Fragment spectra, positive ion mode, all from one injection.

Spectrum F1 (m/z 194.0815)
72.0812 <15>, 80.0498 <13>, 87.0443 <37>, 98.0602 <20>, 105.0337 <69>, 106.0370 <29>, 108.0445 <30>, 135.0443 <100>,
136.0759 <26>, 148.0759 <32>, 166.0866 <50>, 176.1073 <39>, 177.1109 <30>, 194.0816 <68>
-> Composition C10H12NO3+; not identified further. RT 347 s.
Peaks: m/z 80.0498 C5H6N+; m/z 87.0443 C4H7O2+; m/z 98.0602 C5H8NO+; m/z 105.0337 C7H5O+; m/z 108.0445 C6H6NO+; m/z 135.0443 C8H7O2+; m/z 136.0759 C8H10NO+; m/z 148.0759 C9H10NO+; m/z 166.0866 C9H12NO2+; m/z 194.0816 C10H12NO3+ (precursor)

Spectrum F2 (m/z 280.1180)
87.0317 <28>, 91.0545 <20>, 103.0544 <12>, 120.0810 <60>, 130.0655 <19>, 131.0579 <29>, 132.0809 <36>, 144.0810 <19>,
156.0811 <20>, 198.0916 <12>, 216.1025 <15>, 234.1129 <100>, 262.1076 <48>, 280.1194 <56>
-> Composition C14H18NO5+; not identified further. Likely class: Carboxylic acids and derivatives. RT 347 s.
Peaks: m/z 91.0545 C7H7+; m/z 103.0544 C8H7+; m/z 120.0810 C8H10N+; m/z 130.0655 C9H8N+; m/z 132.0809 C9H10N+; m/z 144.0810 C10H10N+; m/z 156.0811 C11H10N+; m/z 198.0916 C13H12NO+; m/z 216.1025 C13H14NO2+; m/z 234.1129 C13H16NO3+; m/z 262.1076 C14H16NO4+; m/z 280.1194 C14H18NO5+ (precursor)
Possible structures for C14H19NO6 [M+H-H2O]+ (probability): O=C(O)C(Cc1ccccc1)NCC(=O)C(O)C(O)CO: 27%; O=C(O)C(Cc1ccccc1)NCC1(O)OCC(O)C1O: 11%; none of these: 62%

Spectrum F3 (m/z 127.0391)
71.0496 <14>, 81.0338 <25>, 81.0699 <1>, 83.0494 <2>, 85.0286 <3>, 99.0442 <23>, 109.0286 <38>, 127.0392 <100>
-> Composition C6H7O3+; not identified further. RT 348 s.
Peaks: m/z 71.0496 C4H7O+; m/z 81.0338 C5H5O+; m/z 83.0494 C5H7O+; m/z 85.0286 C4H5O2+; m/z 99.0442 C5H7O2+; m/z 109.0286 C6H5O2+; m/z 127.0392 C6H7O3+ (precursor)

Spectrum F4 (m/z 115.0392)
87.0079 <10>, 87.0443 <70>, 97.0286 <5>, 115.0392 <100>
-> Composition C5H7O3+; not identified further. RT 348 s.
Peaks: m/z 87.0079 C3H3O3+; m/z 87.0443 C4H7O2+; m/z 97.0286 C5H5O2+; m/z 115.0392 C5H7O3+ (precursor)

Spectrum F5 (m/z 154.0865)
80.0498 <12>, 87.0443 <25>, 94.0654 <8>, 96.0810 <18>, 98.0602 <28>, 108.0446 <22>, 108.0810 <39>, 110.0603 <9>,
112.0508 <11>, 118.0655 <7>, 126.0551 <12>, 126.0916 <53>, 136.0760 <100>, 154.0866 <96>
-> Composition C8H12NO2+; not identified further. RT 349 s.
Peaks: m/z 80.0498 C5H6N+; m/z 87.0443 C4H7O2+; m/z 94.0654 C6H8N+; m/z 96.0810 C6H10N+; m/z 98.0602 C5H8NO+; m/z 108.0446 C6H6NO+; m/z 108.0810 C7H10N+; m/z 110.0603 C6H8NO+; m/z 118.0655 C8H8N+; m/z 126.0551 C6H8NO2+; m/z 126.0916 C7H12NO+; m/z 136.0760 C8H10NO+; m/z 154.0866 C8H12NO2+ (precursor)

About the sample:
Species: Solanum lycopersicum
Instrument: Q Exactive
Study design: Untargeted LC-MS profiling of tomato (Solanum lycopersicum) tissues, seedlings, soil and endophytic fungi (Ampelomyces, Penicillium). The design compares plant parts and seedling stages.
Material: Mesocarp
Extract: methanol-water (1:1)
Method: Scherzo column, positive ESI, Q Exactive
Dataset: Tomato Endophyte Positive Mode
Keywords: Tomato, Endophyte
Repository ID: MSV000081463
